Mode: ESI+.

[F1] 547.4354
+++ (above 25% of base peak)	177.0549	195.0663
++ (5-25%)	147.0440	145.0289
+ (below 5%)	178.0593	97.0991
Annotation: Composition C34H59O5+; not identified further. Likely class: Cinnamic acids and derivatives. Estimated probability 0.99. Elutes at 17.1 min.
Peaks:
  177.0549 = C10H9O3+
  147.0440 = C9H7O2+
  145.0289 = C9H5O2+

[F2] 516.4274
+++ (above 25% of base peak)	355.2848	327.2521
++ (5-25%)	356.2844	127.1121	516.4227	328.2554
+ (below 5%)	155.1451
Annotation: Likely formula C29H54O6 ([M+NH4]+, ion C29H58NO6+). Likely class: Glycerolipids. Estimated probability 0.99. Elutes at 17.2 min.
Peaks:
  516.4227 = precursor
  355.2848 = C21H39O4+ (C8H19NO2 lost)
  327.2521 = C19H35O4+ (C10H23NO2 lost)
  127.1121 = C8H15O+

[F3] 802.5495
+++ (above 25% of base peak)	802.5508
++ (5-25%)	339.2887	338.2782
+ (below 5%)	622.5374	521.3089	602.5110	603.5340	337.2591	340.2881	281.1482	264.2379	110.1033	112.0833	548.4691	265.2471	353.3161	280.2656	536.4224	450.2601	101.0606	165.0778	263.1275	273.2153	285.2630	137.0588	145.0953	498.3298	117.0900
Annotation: Unknown. Elutes at 17.2 min.

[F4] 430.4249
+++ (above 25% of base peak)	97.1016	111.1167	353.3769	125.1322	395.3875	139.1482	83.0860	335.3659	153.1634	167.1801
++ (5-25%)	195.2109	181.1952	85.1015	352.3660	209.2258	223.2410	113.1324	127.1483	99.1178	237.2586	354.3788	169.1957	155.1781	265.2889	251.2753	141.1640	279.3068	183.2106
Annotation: Likely formula C26H52O3 ([M+NH4]+, ion C26H56NO3+). Estimated probability 0.95. Elutes at 17.3 min.
Peaks:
  395.3875 = C26H51O2+ (H2O + NH3 lost)
  353.3769 = C24H49O+ (C2H7NO2 lost)
  335.3659 = C24H47+ (C2H9NO3 lost)
  223.2410 = C16H31+
  209.2258 = C15H29+
  195.2109 = C14H27+
  183.2106 = C13H27+
  181.1952 = C13H25+
  169.1957 = C12H25+
  155.1781 = C11H23+
  153.1634 = C11H21+
  141.1640 = C10H21+
  139.1482 = C10H19+
  127.1483 = C9H19+
  125.1322 = C9H17+
  113.1324 = C8H17+
  111.1167 = C8H15+
  97.1016 = C7H13+
  85.1015 = C6H13+
  83.0860 = C6H11+

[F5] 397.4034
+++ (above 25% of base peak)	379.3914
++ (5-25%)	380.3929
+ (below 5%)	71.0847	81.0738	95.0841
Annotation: Likely formula C26H52O2 ([M+H]+, ion C26H53O2+). Likely class: Fatty Acyls. Estimated probability 0.98. Elutes at 17.3 min.
Possible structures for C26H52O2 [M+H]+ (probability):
  CCCCCCCCCCCCCCCCCCCC(=O)CCCCCCO (in silico), p=7%
  CCCCCCCCCCCCCCCCCCCC(=O)CC(O)CCCC (in silico), p=3%
  something else, p=90%
Peaks:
  379.3914 = C26H51O+ (H2O lost)

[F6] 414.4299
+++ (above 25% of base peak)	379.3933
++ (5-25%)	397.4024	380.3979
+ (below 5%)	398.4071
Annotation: Likely formula C26H52O2 ([M+NH4]+, ion C26H56NO2+). Likely class: Fatty Acyls. Estimated probability 0.99. Elutes at 17.4 min.
Peaks:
  397.4024 = C26H53O2+ (NH3 lost)
  379.3933 = C26H51O+ (H2O + NH3 lost)

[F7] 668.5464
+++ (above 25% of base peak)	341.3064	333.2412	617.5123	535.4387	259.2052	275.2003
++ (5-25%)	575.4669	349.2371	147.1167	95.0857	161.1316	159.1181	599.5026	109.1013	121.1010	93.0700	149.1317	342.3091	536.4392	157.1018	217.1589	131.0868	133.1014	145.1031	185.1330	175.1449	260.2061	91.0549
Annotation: Composition C39H74NO7+; not identified further. Estimated probability 0.91. Elutes at 17.4 min.
Peaks:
  575.4669 = C36H63O5+ (C3H11NO2 lost)
  535.4387 = C36H57NO2+•
  349.2371 = C21H33O4+
  341.3064 = C24H39N+•
  333.2412 = C21H33O3+
  275.2003 = C18H27O2+
  259.2052 = C18H27O+
  217.1589 = C15H21O+
  185.1330 = C14H17+
  147.1167 = C11H15+
  109.1013 = C8H13+
  95.0857 = C7H11+
  93.0700 = C7H9+
  91.0549 = C7H7+

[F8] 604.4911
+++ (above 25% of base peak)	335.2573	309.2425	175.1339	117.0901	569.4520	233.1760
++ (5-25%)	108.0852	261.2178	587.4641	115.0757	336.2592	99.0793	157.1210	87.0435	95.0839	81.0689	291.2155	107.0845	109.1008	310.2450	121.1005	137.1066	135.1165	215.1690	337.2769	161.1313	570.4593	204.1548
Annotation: Composition C37H66NO5+; not identified further. Likely class: Glycerolipids. Estimated probability 1.00. Elutes at 17.4 min.
Peaks:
  587.4641 = C37H63O5+ (NH3 lost)
  335.2573 = C21H35O3+
  309.2425 = C19H33O3+
  291.2155 = C15H31O5+
  233.1760 = C15H23NO+•
  157.1210 = C9H17O2+
  117.0901 = C6H13O2+
  115.0757 = C6H11O2+
  109.1008 = C8H13+
  107.0845 = C8H11+
  99.0793 = C6H11O+
  87.0435 = C4H7O2+
  81.0689 = C6H9+

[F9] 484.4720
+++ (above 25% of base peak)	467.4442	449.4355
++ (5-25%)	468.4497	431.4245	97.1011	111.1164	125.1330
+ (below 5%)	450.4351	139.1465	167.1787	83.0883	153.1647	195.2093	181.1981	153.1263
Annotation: Likely formula C30H58O3 ([M+NH4]+, ion C30H62NO3+). Estimated probability 0.98. Elutes at 17.4 min.
Peaks:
  467.4442 = C30H59O3+ (NH3 lost)
  449.4355 = C30H57O2+ (H2O + NH3 lost)
  431.4245 = C30H55O+ (2 H2O + NH3 lost)
  125.1330 = C9H17+
  111.1164 = C8H15+
  97.1011 = C7H13+

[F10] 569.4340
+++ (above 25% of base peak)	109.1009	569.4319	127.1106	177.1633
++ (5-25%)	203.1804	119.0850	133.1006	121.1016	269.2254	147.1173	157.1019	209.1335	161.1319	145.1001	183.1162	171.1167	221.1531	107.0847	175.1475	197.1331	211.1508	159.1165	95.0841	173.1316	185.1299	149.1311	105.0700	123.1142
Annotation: Likely formula C40H56O2 ([M+H]+, ion C40H57O2+). Likely class: Prenol lipids. Estimated probability 0.91. Elutes at 17.5 min.
Possible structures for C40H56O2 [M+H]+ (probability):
  Zeaxanthin, CC(C=CC=C(C)C=CC1=C(C)CC(O)CC1(C)C)=CC=CC=C(C)C=CC=C(C)C=CC1=C(C)CC(O)CC1(C)C, p=30%
  CC(C=CC=C(C)C=CC1=C(C)CCCC1(C)C)=CC=CC=C(C)C=CC=C(C)C1=CC2C(C)(C)CC(O)CC2(C)O1, p=5%
  Cryptocapsin, CC(C=CC=C(C)C=CC(=O)C1(C)CC(O)CC1(C)C)=CC=CC=C(C)C=CC=C(C)C=CC1=C(C)CCCC1(C)C, p=4%
  something else, p=61%
Peaks:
  569.4319 = precursor
  269.2254 = C20H29+
  221.1531 = C14H21O2+
  183.1162 = C14H15+
  177.1633 = C13H21+
  175.1475 = C13H19+
  173.1316 = C13H17+
  171.1167 = C13H15+
  159.1165 = C12H15+
  147.1173 = C11H15+
  145.1001 = C11H13+
  127.1106 = C8H15O+
  119.0850 = C9H11+
  109.1009 = C8H13+
  107.0847 = C8H11+
  105.0700 = C8H9+

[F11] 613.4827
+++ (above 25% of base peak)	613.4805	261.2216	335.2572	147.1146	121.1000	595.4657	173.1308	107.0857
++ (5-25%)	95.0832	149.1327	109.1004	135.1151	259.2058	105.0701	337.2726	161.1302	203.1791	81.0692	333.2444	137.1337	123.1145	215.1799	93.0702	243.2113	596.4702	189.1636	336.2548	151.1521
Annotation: Likely formula C39H64O5 ([M+H]+, ion C39H65O5+). Likely class: Glycerolipids. Estimated probability 0.93. Elutes at 17.5 min.
Peaks:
  613.4805 = precursor
  337.2726 = C21H37O3+
  335.2572 = C21H35O3+
  261.2216 = C18H29O+
  259.2058 = C18H27O+
  215.1799 = C16H23+
  203.1791 = C15H23+
  189.1636 = C14H21+
  109.1004 = C8H13+
  107.0857 = C8H11+
  105.0701 = C8H9+
  93.0702 = C7H9+
  81.0692 = C6H9+

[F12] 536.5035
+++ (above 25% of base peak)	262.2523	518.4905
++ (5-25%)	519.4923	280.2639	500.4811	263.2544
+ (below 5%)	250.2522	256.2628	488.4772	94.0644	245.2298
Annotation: Likely formula C34H65NO3 ([M+H]+, ion C34H66NO3+). Likely class: Sphingolipids. Estimated probability 1.00. Elutes at 17.5 min.
Peaks:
  518.4905 = C34H64NO2+ (H2O lost)
  500.4811 = C34H62NO+ (2 H2O lost)
  280.2639 = C18H34NO+
  262.2523 = C18H32N+
  250.2522 = C17H32N+

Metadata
Sample origin: Euphorbia hirta
MS platform: Maxis II q-TOF
Preparation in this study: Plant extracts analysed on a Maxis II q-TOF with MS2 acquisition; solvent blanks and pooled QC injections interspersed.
Data set: Various plant parts
MassIVE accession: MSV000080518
